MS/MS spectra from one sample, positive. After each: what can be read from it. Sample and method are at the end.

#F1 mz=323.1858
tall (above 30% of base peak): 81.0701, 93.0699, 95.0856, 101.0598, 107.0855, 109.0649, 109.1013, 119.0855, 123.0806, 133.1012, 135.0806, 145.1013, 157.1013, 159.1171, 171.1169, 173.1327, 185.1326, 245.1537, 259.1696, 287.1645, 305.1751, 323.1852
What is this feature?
Likely formula C18H26O5 ([M+H]+, ion C18H27O5+). Eluted at 7.7 min.
Peaks: 323.1852: precursor | 305.1751: C18H25O4+ | 287.1645: C18H23O3+ | 259.1696: C17H23O2+ | 245.1537: C16H21O2+ | 185.1326: C14H17+ | 173.1327: C13H17+ | 171.1169: C13H15+ | 159.1171: C12H15+ | 157.1013: C12H13+ | 145.1013: C11H13+ | 135.0806: C9H11O+ | 133.1012: C10H13+ | 123.0806: C8H11O+ | 119.0855: C9H11+ | 109.1013: C8H13+ | 109.0649: C7H9O+ | 107.0855: C8H11+ | 101.0598: C5H9O2+ | 95.0856: C7H11+ | 93.0699: C7H9+ | 81.0701: C6H9+

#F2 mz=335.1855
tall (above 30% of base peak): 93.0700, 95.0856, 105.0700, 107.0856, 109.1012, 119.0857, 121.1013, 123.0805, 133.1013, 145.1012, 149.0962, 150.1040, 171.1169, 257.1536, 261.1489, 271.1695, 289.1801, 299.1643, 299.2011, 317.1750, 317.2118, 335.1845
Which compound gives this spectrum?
Ion formula C19H27O5+; adduct and structure open. Eluted at 7.8 min.
Peaks: 335.1845: precursor | 317.1750: C19H25O4+ | 299.1643: C19H23O3+ | 289.1801: C18H25O3+ | 271.1695: C18H23O2+ | 261.1489: C16H21O3+ | 257.1536: C17H21O2+ | 171.1169: C13H15+ | 150.1040: C10H14O+• | 149.0962: C10H13O+ | 145.1012: C11H13+ | 133.1013: C10H13+ | 123.0805: C8H11O+ | 121.1013: C9H13+ | 119.0857: C9H11+ | 109.1012: C8H13+ | 107.0856: C8H11+ | 105.0700: C8H9+ | 95.0856: C7H11+ | 93.0700: C7H9+

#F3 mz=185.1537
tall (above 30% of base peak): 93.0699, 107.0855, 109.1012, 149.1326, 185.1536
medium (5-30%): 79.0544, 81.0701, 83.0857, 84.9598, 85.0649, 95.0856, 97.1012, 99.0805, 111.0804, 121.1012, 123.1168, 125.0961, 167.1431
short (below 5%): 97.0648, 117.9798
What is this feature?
Likely formula C11H20O2 ([M+H]+, ion C11H21O2+). Eluted at 7.7 min.
Peaks: 185.1536: precursor | 167.1431: C11H19O+ | 149.1326: C11H17+ | 125.0961: C8H13O+ | 123.1168: C9H15+ | 121.1012: C9H13+ | 111.0804: C7H11O+ | 109.1012: C8H13+ | 107.0855: C8H11+ | 99.0805: C6H11O+ | 97.1012: C7H13+ | 97.0648: C6H9O+ | 95.0856: C7H11+ | 93.0699: C7H9+ | 85.0649: C5H9O+ | 83.0857: C6H11+ | 81.0701: C6H9+ | 79.0544: C6H7+

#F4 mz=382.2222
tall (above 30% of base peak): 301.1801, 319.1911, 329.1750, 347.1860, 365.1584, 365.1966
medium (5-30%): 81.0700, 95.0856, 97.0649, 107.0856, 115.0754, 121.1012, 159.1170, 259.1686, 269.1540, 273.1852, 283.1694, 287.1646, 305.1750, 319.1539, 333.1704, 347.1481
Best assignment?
Likely formula C20H28O6 ([M+NH4]+, ion C20H32NO6+). Eluted at 7.8 min.
Peaks: 365.1966: C20H29O6+ | 347.1860: C20H27O5+ | 333.1704: C19H25O5+ | 329.1750: C20H25O4+ | 319.1911: C19H27O4+ | 319.1539: C18H23O5+ | 305.1750: C18H25O4+ | 301.1801: C19H25O3+ | 287.1646: C18H23O3+ | 283.1694: C19H23O2+ | 273.1852: C18H25O2+ | 269.1540: C18H21O2+ | 259.1686: C17H23O2+ | 159.1170: C12H15+ | 121.1012: C9H13+ | 115.0754: C6H11O2+ | 107.0856: C8H11+ | 97.0649: C6H9O+ | 95.0856: C7H11+ | 81.0700: C6H9+

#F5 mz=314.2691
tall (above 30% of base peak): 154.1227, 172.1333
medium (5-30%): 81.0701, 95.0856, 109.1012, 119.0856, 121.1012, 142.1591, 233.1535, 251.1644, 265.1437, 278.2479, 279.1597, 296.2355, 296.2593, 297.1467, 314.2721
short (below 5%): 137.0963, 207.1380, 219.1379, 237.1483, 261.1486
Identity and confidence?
Likely formula C18H35NO3 ([M+H]+, ion C18H36NO3+). Eluted at 7.8 min.
Peaks: 314.2721: precursor | 296.2593: C18H34NO2+ | 278.2479: C18H32NO+ | 172.1333: C9H18NO2+ | 154.1227: C9H16NO+ | 142.1591: C9H20N+ | 137.0963: C9H13O+ | 121.1012: C9H13+ | 119.0856: C9H11+ | 109.1012: C8H13+ | 95.0856: C7H11+ | 81.0701: C6H9+

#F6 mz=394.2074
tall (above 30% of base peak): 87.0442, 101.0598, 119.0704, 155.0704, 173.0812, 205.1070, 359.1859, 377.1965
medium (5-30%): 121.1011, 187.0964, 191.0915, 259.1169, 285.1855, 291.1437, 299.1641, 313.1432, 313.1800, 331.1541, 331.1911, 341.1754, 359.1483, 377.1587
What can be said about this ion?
Likely formula C17H28O9 ([M+NH4]+, ion C17H32NO9+). Eluted at 7.6 min.
Peaks: 291.1437: C13H23O7+ | 259.1169: C12H19O6+ | 205.1070: C9H17O5+ | 191.0915: C8H15O5+ | 187.0964: C9H15O4+ | 173.0812: C8H13O4+ | 155.0704: C8H11O3+ | 121.1011: C9H13+ | 119.0704: C5H11O3+ | 101.0598: C5H9O2+ | 87.0442: C4H7O2+

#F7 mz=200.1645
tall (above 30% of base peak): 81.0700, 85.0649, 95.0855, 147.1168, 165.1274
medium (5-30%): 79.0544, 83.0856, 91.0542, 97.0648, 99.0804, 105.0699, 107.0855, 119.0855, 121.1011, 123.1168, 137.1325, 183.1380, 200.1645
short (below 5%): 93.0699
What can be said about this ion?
Ion formula C11H22NO2+; adduct and structure open. Eluted at 7.7 min.
Peaks: 200.1645: precursor | 183.1380: C11H19O2+ | 165.1274: C11H17O+ | 147.1168: C11H15+ | 137.1325: C10H17+ | 123.1168: C9H15+ | 121.1011: C9H13+ | 119.0855: C9H11+ | 107.0855: C8H11+ | 105.0699: C8H9+ | 99.0804: C6H11O+ | 97.0648: C6H9O+ | 95.0855: C7H11+ | 93.0699: C7H9+ | 91.0542: C7H7+ | 85.0649: C5H9O+ | 83.0856: C6H11+ | 81.0700: C6H9+ | 79.0544: C6H7+

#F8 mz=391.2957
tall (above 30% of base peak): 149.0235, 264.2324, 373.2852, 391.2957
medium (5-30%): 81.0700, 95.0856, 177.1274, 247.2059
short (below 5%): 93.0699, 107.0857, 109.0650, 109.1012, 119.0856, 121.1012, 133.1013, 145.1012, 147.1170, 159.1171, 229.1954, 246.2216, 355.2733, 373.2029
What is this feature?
Ion formula C23H39N2O3+; adduct and structure open. Eluted at 7.8 min.
Peaks: 391.2957: precursor | 373.2852: C23H37N2O2+ | 264.2324: C17H30NO+ | 247.2059: C17H27O+ | 246.2216: C17H28N+ | 229.1954: C17H25+ | 177.1274: C12H17O+ | 159.1171: C12H15+ | 149.0235: C8H5O3+ | 147.1170: C11H15+ | 145.1012: C11H13+ | 133.1013: C10H13+ | 121.1012: C9H13+ | 119.0856: C9H11+ | 109.1012: C8H13+ | 109.0650: C7H9O+ | 107.0857: C8H11+ | 95.0856: C7H11+ | 93.0699: C7H9+ | 81.0700: C6H9+

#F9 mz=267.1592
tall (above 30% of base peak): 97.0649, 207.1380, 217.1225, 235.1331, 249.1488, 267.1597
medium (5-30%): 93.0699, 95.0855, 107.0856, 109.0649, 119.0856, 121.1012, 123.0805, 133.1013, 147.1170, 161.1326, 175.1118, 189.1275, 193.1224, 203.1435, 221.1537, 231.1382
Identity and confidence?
Ion formula C15H23O4+; adduct and structure open. Eluted at 7.8 min.
Peaks: 267.1597: precursor | 249.1488: C15H21O3+ | 235.1331: C14H19O3+ | 231.1382: C15H19O2+ | 221.1537: C14H21O2+ | 217.1225: C14H17O2+ | 207.1380: C13H19O2+ | 203.1435: C14H19O+ | 193.1224: C12H17O2+ | 189.1275: C13H17O+ | 175.1118: C12H15O+ | 161.1326: C12H17+ | 147.1170: C11H15+ | 133.1013: C10H13+ | 123.0805: C8H11O+ | 121.1012: C9H13+ | 119.0856: C9H11+ | 109.0649: C7H9O+ | 107.0856: C8H11+ | 97.0649: C6H9O+ | 95.0855: C7H11+ | 93.0699: C7H9+

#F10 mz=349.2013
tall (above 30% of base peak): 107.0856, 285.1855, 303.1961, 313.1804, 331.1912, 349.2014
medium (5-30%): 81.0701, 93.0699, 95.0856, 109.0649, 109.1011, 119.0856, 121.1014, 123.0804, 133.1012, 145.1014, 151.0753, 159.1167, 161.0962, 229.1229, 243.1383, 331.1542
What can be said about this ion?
Likely formula C20H28O5 ([M+H]+, ion C20H29O5+). Eluted at 7.9 min.
Peaks: 349.2014: precursor | 331.1912: C20H27O4+ | 313.1804: C20H25O3+ | 303.1961: C19H27O3+ | 285.1855: C19H25O2+ | 243.1383: C16H19O2+ | 229.1229: C15H17O2+ | 161.0962: C11H13O+ | 159.1167: C12H15+ | 151.0753: C9H11O2+ | 145.1014: C11H13+ | 133.1012: C10H13+ | 123.0804: C8H11O+ | 121.1014: C9H13+ | 119.0856: C9H11+ | 109.1011: C8H13+ | 109.0649: C7H9O+ | 107.0856: C8H11+ | 95.0856: C7H11+ | 93.0699: C7H9+ | 81.0701: C6H9+

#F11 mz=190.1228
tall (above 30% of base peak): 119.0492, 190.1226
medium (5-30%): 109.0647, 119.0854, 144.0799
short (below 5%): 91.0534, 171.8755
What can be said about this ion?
Ion formula C12H16NO+; adduct and structure open. Eluted at 7.9 min.
Peaks: 190.1226: precursor | 144.0799: C10H10N+ | 119.0854: C9H11+ | 119.0492: C8H7O+ | 109.0647: C7H9O+ | 91.0534: C7H7+

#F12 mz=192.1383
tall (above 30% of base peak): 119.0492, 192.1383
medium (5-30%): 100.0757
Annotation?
[M+H]+ of C12H17NO: DEET, CCN(CC)C(=O)c1cccc(C)c1. Eluted at 7.6 min.
Possible structures for C12H17NO [M+H]+ (probability): DEET, CCN(CC)C(=O)c1cccc(C)c1 94% | something else 6%
Peaks: 192.1383: precursor | 119.0492: C8H7O+ | 100.0757: C5H10NO+

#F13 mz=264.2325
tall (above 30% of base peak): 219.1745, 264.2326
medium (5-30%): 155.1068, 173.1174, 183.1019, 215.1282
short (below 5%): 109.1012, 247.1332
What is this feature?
Ion formula C17H30NO+; adduct and structure open. Likely class: Benzene and substituted derivatives. Eluted at 7.8 min.
Peaks: 264.2326: precursor | 219.1745: C15H23O+ | 109.1012: C8H13+

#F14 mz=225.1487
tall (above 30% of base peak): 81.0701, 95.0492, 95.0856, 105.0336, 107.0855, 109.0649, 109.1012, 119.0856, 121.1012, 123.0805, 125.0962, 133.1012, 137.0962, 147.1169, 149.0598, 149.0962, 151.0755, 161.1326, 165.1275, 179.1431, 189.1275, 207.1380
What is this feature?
Likely formula C13H20O3 ([M+H]+, ion C13H21O3+). Eluted at 7.7 min.
Peaks: 207.1380: C13H19O2+ | 189.1275: C13H17O+ | 179.1431: C12H19O+ | 165.1275: C11H17O+ | 161.1326: C12H17+ | 151.0755: C9H11O2+ | 149.0962: C10H13O+ | 147.1169: C11H15+ | 137.0962: C9H13O+ | 133.1012: C10H13+ | 125.0962: C8H13O+ | 123.0805: C8H11O+ | 121.1012: C9H13+ | 119.0856: C9H11+ | 109.1012: C8H13+ | 109.0649: C7H9O+ | 107.0855: C8H11+ | 105.0336: C7H5O+ | 95.0856: C7H11+ | 95.0492: C6H7O+ | 81.0701: C6H9+

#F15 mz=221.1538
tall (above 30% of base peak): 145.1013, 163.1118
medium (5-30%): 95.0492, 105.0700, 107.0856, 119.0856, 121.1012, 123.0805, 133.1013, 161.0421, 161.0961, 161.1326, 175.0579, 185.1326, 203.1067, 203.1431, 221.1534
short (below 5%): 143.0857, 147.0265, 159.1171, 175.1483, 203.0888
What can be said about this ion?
Ion formula C14H21O2+; adduct and structure open. Eluted at 7.7 min.
Peaks: 221.1534: precursor | 203.1431: C14H19O+ | 185.1326: C14H17+ | 175.1483: C13H19+ | 163.1118: C11H15O+ | 161.1326: C12H17+ | 161.0961: C11H13O+ | 159.1171: C12H15+ | 145.1013: C11H13+ | 143.0857: C11H11+ | 133.1013: C10H13+ | 123.0805: C8H11O+ | 121.1012: C9H13+ | 119.0856: C9H11+ | 107.0856: C8H11+ | 105.0700: C8H9+ | 95.0492: C6H7O+

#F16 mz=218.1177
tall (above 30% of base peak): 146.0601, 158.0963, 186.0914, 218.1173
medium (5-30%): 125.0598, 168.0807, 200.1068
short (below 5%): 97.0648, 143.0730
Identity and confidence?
Likely formula C13H15NO2 ([M+H]+, ion C13H16NO2+). Eluted at 7.8 min.
Peaks: 218.1173: precursor | 200.1068: C13H14NO+ | 186.0914: C12H12NO+ | 168.0807: C12H10N+ | 158.0963: C11H12N+ | 146.0601: C9H8NO+ | 125.0598: C7H9O2+ | 97.0648: C6H9O+

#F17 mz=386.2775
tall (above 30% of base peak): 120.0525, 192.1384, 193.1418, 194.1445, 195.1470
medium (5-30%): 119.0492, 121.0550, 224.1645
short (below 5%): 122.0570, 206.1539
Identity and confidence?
Unknown. Eluted at 7.9 min.

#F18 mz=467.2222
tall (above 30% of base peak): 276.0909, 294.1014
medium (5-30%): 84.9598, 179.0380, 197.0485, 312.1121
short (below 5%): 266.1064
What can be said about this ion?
No annotation. Eluted at 7.9 min.

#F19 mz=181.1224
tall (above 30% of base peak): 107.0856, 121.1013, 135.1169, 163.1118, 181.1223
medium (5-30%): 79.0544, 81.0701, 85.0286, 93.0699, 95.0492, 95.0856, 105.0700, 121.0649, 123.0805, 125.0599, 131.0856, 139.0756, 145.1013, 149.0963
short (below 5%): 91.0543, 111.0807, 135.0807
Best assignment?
Ion formula C11H17O2+; adduct and structure open. Eluted at 7.7 min.
Peaks: 181.1223: precursor | 163.1118: C11H15O+ | 149.0963: C10H13O+ | 145.1013: C11H13+ | 139.0756: C8H11O2+ | 135.1169: C10H15+ | 135.0807: C9H11O+ | 131.0856: C10H11+ | 125.0599: C7H9O2+ | 123.0805: C8H11O+ | 121.1013: C9H13+ | 121.0649: C8H9O+ | 111.0807: C7H11O+ | 107.0856: C8H11+ | 105.0700: C8H9+ | 95.0856: C7H11+ | 95.0492: C6H7O+ | 93.0699: C7H9+ | 91.0543: C7H7+ | 85.0286: C4H5O2+ | 81.0701: C6H9+ | 79.0544: C6H7+

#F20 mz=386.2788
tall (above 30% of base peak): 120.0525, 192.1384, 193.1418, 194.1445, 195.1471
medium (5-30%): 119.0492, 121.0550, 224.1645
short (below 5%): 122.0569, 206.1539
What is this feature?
No annotation. Eluted at 8.0 min.

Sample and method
Source given for the study: environmental samples
Mass spectrometer: Q Exactive
Study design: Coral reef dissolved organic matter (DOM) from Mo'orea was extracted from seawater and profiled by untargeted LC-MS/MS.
Setting: coral reef, Mo'orea
Material: seawater DOM (PPL extract)
Method: Q Exactive LC-MS/MS, PPL extract
Study: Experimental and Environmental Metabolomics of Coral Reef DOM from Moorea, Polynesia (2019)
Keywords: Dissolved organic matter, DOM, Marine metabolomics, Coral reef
